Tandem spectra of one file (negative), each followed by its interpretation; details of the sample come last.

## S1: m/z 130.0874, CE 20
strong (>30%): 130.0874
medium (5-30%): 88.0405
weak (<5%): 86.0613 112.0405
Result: Ion formula C6H12NO2-; adduct and structure open. Likely class: Carboxylic acids and derivatives. (p = 1.00). Retention time: 3.5 min.
Fragment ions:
130.0874 precursor
88.0405 C3H6NO2-
86.0613 C4H8NO-

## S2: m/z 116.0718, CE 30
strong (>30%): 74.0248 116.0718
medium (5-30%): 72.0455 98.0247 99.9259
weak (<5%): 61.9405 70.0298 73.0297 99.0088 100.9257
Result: Likely formula C5H11NO2 ([M-H]-, ion C5H10NO2-). Likely class: Carboxylic acids and derivatives. (p = 0.93). Retention time: 3.5 min.
Possible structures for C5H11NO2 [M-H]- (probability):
VALINE, CC(C)C(N)C(=O)O, p=0.17
not listed, p=0.83
Fragment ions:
116.0718 precursor
74.0248 C2H4NO2-
73.0297 C3H5O2-
72.0455 C3H6NO-
70.0298 C3H4NO-

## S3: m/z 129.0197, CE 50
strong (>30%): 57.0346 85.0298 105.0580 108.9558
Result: Ion formula C5H5O4-; adduct and structure open. (p = 0.95). Retention time: 3.5 min.
Fragment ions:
85.0298 C4H5O2-
57.0346 C3H5O-

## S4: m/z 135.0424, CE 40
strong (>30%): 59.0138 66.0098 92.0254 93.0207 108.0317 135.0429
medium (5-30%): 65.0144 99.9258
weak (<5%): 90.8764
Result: Likely formula C4H4N6 ([M-H]-, ion C4H3N6-). (p = 0.91). Retention time: 3.6 min.
Possible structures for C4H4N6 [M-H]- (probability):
8-Azaadenine, Nc1ncnc2n[nH]nc12, p=0.14
5H-imidazo[4,5-d]triazin-4-amine, Nc1nnnc2nc[nH]c12, p=0.08
not listed, p=0.78

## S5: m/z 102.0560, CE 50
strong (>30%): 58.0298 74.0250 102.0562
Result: Likely formula C4H9NO2 ([M-H]-, ion C4H8NO2-). (p = 0.96). Retention time: 3.6 min.
Possible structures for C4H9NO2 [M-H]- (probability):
N-Ethylglycine, CCNCC(=O)O, p=0.15
N-(2-Hydroxyethyl)acetamide, CC(=O)NCCO, p=0.05
not listed, p=0.80
Fragment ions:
102.0562 precursor
74.0250 C2H4NO2-
58.0298 C2H4NO-

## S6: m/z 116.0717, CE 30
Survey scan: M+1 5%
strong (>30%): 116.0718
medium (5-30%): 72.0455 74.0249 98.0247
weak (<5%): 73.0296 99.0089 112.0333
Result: Likely formula C5H11NO2 ([M-H]-, ion C5H10NO2-). Likely class: Carboxylic acids and derivatives. (p = 0.94). Retention time: 3.6 min.
Possible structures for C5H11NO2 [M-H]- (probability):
VALINE, CC(C)C(N)C(=O)O, p=0.17
not listed, p=0.83
Fragment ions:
116.0718 precursor
74.0249 C2H4NO2-
73.0296 C3H5O2-
72.0455 C3H6NO-

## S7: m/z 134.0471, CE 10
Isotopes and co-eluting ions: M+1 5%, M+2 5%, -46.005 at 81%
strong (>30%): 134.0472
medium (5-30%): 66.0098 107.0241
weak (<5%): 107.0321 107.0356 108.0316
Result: Ion formula C5H4N5-; adduct and structure open. (p = 1.00). Retention time: 3.7 min.
Fragment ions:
134.0472 precursor
107.0356 C4H3N4-

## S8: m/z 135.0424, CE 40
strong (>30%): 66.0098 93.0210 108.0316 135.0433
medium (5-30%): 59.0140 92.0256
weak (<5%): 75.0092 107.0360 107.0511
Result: Likely formula C4H4N6 ([M-H]-, ion C4H3N6-). (p = 0.97). Retention time: 3.7 min.
Possible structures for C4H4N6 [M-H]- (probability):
[1,2,4]triazolo[1,5-a][1,3,5]triazin-7-amine, Nc1ncnc2ncnn12, p=0.08
4,6-diamino-1,3,5-triazine-2-carbonitrile, N#Cc1nc(N)nc(N)n1, p=0.04
not listed, p=0.88

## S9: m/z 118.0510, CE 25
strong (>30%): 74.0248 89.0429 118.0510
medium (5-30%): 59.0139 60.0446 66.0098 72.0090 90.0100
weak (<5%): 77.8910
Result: Ion formula C4H8NO3-; adduct and structure open. (p = 1.00). Retention time: 3.7 min.
Fragment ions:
118.0510 precursor
74.0248 C2H4NO2-
72.0090 C2H2NO2-
60.0446 C2H6NO-
59.0139 C2H3O2-

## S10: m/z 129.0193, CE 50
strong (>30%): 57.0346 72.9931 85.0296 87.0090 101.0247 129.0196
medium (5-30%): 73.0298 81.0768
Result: Ion formula C5H5O4-; adduct and structure open. (p = 1.00). Retention time: 3.7 min.
Fragment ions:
129.0196 precursor
101.0247 C4H5O3-
87.0090 C3H3O3-
85.0296 C4H5O2-
73.0298 C3H5O2-
72.9931 C2HO3-
57.0346 C3H5O-

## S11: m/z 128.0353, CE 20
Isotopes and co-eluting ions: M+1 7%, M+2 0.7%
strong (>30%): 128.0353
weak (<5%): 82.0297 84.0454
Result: Ion formula C5H6NO3-; adduct and structure open. Likely class: Carboxylic acids and derivatives. (p = 1.00). Retention time: 3.7 min.
Fragment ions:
128.0353 precursor
84.0454 C4H6NO-
82.0297 C4H4NO-

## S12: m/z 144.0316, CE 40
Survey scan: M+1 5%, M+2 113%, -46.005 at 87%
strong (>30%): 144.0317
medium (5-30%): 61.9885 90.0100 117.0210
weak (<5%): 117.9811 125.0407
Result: Ion formula C6H2N5-; adduct and structure open. (p = 0.96). Retention time: 3.7 min.
Fragment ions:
144.0317 precursor
90.0100 C4N3-

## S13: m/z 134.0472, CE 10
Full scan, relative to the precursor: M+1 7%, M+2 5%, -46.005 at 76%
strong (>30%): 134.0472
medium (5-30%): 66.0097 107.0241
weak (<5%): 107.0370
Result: Ion formula C5H4N5-; adduct and structure open. (p = 1.00). Retention time: 3.8 min.
Fragment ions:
134.0472 precursor
107.0370 C4H3N4-

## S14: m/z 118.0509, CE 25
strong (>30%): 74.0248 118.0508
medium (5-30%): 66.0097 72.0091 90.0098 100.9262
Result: Ion formula C4H8NO3-; adduct and structure open. Likely class: Carboxylic acids and derivatives. (p = 0.99). Retention time: 3.8 min.
Fragment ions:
118.0508 precursor
74.0248 C2H4NO2-
72.0091 C2H2NO2-

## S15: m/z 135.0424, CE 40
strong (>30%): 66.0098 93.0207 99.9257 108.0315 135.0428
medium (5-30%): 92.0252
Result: Likely formula C4H4N6 ([M-H]-, ion C4H3N6-). (p = 0.99). Retention time: 3.8 min.
Possible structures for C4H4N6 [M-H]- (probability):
[1,2,4]triazolo[1,5-a][1,3,5]triazin-7-amine, Nc1ncnc2ncnn12, p=0.05
4,6-diamino-1,3,5-triazine-2-carbonitrile, N#Cc1nc(N)nc(N)n1, p=0.05
N=c1nc2nc[nH]nc-2[nH]1 (in silico), p=0.03
not listed, p=0.87

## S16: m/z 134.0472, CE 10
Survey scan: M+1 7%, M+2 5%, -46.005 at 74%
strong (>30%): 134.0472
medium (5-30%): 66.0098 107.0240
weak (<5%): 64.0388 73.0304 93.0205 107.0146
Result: Ion formula C5H4N5-; adduct and structure open. (p = 1.00). Retention time: 3.8 min.

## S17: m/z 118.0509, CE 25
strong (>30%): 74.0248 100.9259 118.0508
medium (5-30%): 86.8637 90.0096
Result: Ion formula C4H8NO3-; adduct and structure open. Likely class: Carboxylic acids and derivatives. (p = 0.99). Retention time: 3.9 min.
Fragment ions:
118.0508 precursor
74.0248 C2H4NO2-

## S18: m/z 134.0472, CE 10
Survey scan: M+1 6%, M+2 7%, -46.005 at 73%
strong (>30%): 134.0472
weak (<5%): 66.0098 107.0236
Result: Ion formula C5H4N5-; adduct and structure open. (p = 1.00). Retention time: 3.9 min.

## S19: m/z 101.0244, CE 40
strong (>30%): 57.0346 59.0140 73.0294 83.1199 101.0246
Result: Ion formula C4H5O3-; adduct and structure open. (p = 1.00). Retention time: 4.0 min.
Fragment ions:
101.0246 precursor
73.0294 C3H5O2-
59.0140 C2H3O2-
57.0346 C3H5O-

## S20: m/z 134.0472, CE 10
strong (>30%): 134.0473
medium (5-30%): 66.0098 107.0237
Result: Ion formula C5H4N5-; adduct and structure open. (p = 1.00). Retention time: 4.0 min.

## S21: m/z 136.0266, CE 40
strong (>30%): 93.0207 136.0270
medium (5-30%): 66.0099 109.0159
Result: Likely formula C4H3N5O ([M-H]-, ion C4H2N5O-). (p = 1.00). Retention time: 4.1 min.

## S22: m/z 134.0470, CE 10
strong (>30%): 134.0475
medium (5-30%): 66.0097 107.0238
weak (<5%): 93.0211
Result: Ion formula C5H4N5-; adduct and structure open. (p = 1.00). Retention time: 4.1 min.

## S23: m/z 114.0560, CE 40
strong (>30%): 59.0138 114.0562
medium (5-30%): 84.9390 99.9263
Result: Ion formula C5H8NO2-; adduct and structure open. (p = 0.99). Retention time: 4.2 min.
Fragment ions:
114.0562 precursor
59.0138 C2H3O2-

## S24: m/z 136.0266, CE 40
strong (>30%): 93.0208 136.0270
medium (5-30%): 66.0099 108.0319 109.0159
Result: Likely formula C4H3N5O ([M-H]-, ion C4H2N5O-). (p = 0.99). Retention time: 4.2 min.

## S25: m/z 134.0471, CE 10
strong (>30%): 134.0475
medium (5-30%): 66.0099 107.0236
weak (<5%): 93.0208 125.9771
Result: Ion formula C5H4N5-; adduct and structure open. (p = 1.00). Retention time: 4.2 min.

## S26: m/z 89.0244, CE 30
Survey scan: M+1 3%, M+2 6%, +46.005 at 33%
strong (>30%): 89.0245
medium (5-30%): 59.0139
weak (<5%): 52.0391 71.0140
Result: Likely formula C3H6O3 ([M-H]-, ion C3H5O3-). (p = 0.95). Retention time: 4.3 min.
Possible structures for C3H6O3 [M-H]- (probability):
Glyceraldehyde, O=CC(O)CO, p=0.37
2-(hydroxymethyl)oxiran-2-ol, OCC1(O)CO1, p=0.12
3-(hydroxymethyl)oxiran-2-ol, OCC1OC1O, p=0.11
Dihydroxyacetone, O=C(CO)CO, p=0.06
not listed, p=0.34
Fragment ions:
89.0245 precursor
71.0140 C3H3O2-
59.0139 C2H3O2-

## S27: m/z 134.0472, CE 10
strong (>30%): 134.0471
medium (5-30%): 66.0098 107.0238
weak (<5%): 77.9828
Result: Ion formula C5H4N5-; adduct and structure open. (p = 0.99). Retention time: 4.3 min.

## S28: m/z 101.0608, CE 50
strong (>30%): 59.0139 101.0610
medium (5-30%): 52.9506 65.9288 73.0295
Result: Likely formula C5H10O2 ([M-H]-, ion C5H9O2-). (p = 0.91). Retention time: 4.3 min.
Possible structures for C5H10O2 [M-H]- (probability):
2,3-dimethylcyclopropane-1,1-diol, CC1C(C)C1(O)O, p=0.05
2-methylcyclobutane-1,1-diol, CC1CCC1(O)O, p=0.05
3,3-dimethylcyclopropane-1,2-diol, CC1(C)C(O)C1O (in silico), p=0.04
not listed, p=0.86
Fragment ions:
101.0610 precursor
73.0295 C3H5O2-
59.0139 C2H3O2-

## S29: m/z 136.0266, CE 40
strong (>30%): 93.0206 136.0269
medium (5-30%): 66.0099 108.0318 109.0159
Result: Likely formula C4H3N5O ([M-H]-, ion C4H2N5O-). (p = 1.00). Retention time: 4.4 min.

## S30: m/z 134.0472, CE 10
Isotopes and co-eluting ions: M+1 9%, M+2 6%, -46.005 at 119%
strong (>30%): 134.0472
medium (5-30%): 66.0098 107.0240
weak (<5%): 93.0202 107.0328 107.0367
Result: Ion formula C5H4N5-; adduct and structure open. (p = 1.00). Retention time: 4.4 min.
Fragment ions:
134.0472 precursor
107.0367 C4H3N4-

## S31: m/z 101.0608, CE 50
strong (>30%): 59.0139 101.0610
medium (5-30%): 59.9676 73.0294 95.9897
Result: Likely formula C5H10O2 ([M-H]-, ion C5H9O2-). (p = 0.91). Retention time: 4.4 min.
Possible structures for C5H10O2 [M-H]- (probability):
2-methylcyclobutane-1,1-diol, CC1CCC1(O)O, p=0.28
2,3-dimethylcyclopropane-1,1-diol, CC1C(C)C1(O)O, p=0.05
not listed, p=0.67
Fragment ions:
101.0610 precursor
73.0294 C3H5O2-
59.0139 C2H3O2-

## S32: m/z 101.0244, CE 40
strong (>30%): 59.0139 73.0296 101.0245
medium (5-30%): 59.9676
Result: Ion formula C4H5O3-; adduct and structure open. (p = 1.00). Retention time: 4.4 min.
Fragment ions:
101.0245 precursor
73.0296 C3H5O2-
59.0139 C2H3O2-

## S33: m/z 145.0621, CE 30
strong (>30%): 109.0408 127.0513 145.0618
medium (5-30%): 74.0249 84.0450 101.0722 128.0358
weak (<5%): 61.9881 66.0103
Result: Neutral formula C5H10N2O3 ([M-H]-); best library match Glutamine, SMILES NC(=O)CCC(N)C(=O)O. A positional isomer or stereoisomer could give the same spectrum. Class: Carboxylic acids and derivatives. Retention time: 4.5 min.
Fragment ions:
145.0618 precursor
128.0358 C5H6NO3-
127.0513 C5H7N2O2-
109.0408 C5H5N2O-
101.0722 C4H9N2O-
84.0450 C4H6NO-
74.0249 C2H4NO2- glycinate

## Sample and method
Acquired on: Thermo Orbitrap Exploris 120
Sample: run type: pooled QC; chromatography: HILIC; Atlantis Premier BEH Z-HILIC Column (2.1 × 100 mm, 1.7 μm); material: Colon
Dataset: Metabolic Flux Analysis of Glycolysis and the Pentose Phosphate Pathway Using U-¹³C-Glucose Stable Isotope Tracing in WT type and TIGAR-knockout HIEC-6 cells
